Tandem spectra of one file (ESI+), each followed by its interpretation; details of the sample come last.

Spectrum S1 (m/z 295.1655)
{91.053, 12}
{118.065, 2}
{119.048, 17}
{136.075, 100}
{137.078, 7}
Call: [M+H]+ of H-Tyr-Leu-OH (C15H22N2O4); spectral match. CC(C)CC(NC(=O)C(N)Cc1ccc(O)cc1)C(=O)O The isomer H-Tyr-Ile-OH (CCC(C)C(NC(=O)C(N)Cc1ccc(O)cc1)C(=O)O) fits about as well. Belongs to Organic acids and derivatives / Carboxylic acids and derivatives. RT 132 s.
Peak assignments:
- 136.075 = C8H10NO+
- 119.048 = C8H7O+
- 91.053 = C7H7+

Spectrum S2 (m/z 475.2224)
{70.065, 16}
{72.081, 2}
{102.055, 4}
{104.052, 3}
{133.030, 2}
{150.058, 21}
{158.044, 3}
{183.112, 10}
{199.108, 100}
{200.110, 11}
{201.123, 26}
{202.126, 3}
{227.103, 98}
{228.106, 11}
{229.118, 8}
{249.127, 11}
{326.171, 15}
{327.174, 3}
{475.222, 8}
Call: C20H35N4O7S+; most likely C20H34N4O7S as [M+H]+. No structure assigned. Class: Polypeptides. (p = 1.00). RT 143 s.
Ranked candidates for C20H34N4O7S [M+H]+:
- CSCCC(NC(=O)C(NC(=O)C(CCC(=O)O)NC(=O)C1CCCN1)C(C)C)C(=O)O (in silico), p=0.23
- not listed, p=0.77
Peak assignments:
- 475.222 = C20H35N4O7S+ (precursor)
- 326.171 = C15H24N3O5+
- 229.118 = C10H17N2O4+
- 227.103 = C10H15N2O4+
- 201.123 = C9H17N2O3+
- 199.108 = C9H15N2O3+
- 183.112 = C9H15N2O2+
- 150.058 = C5H12NO2S+
- 70.065 = C4H8N+

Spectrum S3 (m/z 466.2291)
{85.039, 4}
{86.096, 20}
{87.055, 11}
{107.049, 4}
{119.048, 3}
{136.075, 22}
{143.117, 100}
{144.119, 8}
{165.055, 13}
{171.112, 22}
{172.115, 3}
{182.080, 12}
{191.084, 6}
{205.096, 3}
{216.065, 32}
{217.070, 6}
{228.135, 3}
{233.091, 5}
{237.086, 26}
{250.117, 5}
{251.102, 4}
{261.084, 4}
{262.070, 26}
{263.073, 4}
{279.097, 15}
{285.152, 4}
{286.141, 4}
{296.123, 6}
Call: C21H32N5O7+; most likely C21H31N5O7 as [M+H]+. No structure assigned. Class: Polypeptides. (p = 0.92). RT 163 s.
Ranked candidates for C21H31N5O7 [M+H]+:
- CC(C)CC(NC(=O)CN)C(=O)NC(CC(N)=O)C(=O)NC(Cc1ccc(O)cc1)C(=O)O (in silico), p=0.17
- CCC(C)C(NC(=O)CN)C(=O)NC(CC(N)=O)C(=O)NC(Cc1ccc(O)cc1)C(=O)O (in silico), p=0.03
- not listed, p=0.80
Peak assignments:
- 296.123 = C13H18N3O5+
- 279.097 = C13H15N2O5+
- 262.070 = C13H12NO5+
- 250.117 = C12H16N3O3+
- 237.086 = C11H13N2O4+
- 233.091 = C12H13N2O3+
- 216.065 = C12H10NO3+
- 182.080 = C9H12NO3+
- 171.112 = C8H15N2O2+
- 165.055 = C9H9O3+
- 143.117 = C7H15N2O+
- 136.075 = C8H10NO+
- 87.055 = C3H7N2O+
- 86.096 = C5H12N+
- 85.039 = C3H5N2O+

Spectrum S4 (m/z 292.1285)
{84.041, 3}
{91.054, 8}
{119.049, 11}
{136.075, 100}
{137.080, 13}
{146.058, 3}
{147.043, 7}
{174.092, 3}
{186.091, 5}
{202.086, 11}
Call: The ion is C14H18N3O4+. Class: Carboxylic acids and derivatives. (p = 1.00). RT 173 s.
Ranked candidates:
- NC(Cc1ccc(O)cc1)C(=O)NC1CCC(=O)NC1=O as [M+H]+, p=0.15
- tyrosylglutamine, NC(=O)CCC(NC(=O)C(N)Cc1ccc(O)cc1)C(=O)O as [M+H-H2O]+, p=0.13
- not listed, p=0.72
Peak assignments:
- 202.086 = C12H12NO2+ (C2H6N2O2 lost)
- 186.091 = C12H12NO+
- 147.043 = C9H7O2+
- 136.075 = C8H10NO+
- 119.049 = C8H7O+
- 91.054 = C7H7+

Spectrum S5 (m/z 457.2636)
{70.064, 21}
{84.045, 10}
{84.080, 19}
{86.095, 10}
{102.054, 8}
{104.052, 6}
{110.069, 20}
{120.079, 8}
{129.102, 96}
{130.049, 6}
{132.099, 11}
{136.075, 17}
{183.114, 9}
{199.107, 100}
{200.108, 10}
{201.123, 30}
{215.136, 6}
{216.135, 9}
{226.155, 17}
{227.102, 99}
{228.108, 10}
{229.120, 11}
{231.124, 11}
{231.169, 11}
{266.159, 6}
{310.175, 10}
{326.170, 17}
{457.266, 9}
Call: C21H37N4O7+; most likely C21H36N4O7 as [M+H]+. No structure assigned. (p = 0.95). RT 175 s.
Peak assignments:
- 457.266 = C21H37N4O7+ (precursor)
- 326.170 = C15H24N3O5+
- 310.175 = C15H24N3O4+
- 266.159 = C11H24NO6+
- 231.169 = C11H23N2O3+
- 231.124 = C12H15N4O+
- 229.120 = C13H15N3O+•
- 228.108 = C7H18NO7+
- 227.102 = C10H15N2O4+
- 226.155 = C11H20N3O2+
- 216.135 = C9H18N3O3+
- 201.123 = C9H17N2O3+
- 199.107 = C9H15N2O3+
- 136.075 = C8H10NO+
- 130.049 = C5H8NO3+
- 129.102 = C6H13N2O+
- 102.054 = C4H8NO2+
- 84.080 = C5H10N+
- 84.045 = C4H6NO+
- 70.064 = C4H8N+

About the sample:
Species: Mus musculus
Mass spectrometer: impact
Preparation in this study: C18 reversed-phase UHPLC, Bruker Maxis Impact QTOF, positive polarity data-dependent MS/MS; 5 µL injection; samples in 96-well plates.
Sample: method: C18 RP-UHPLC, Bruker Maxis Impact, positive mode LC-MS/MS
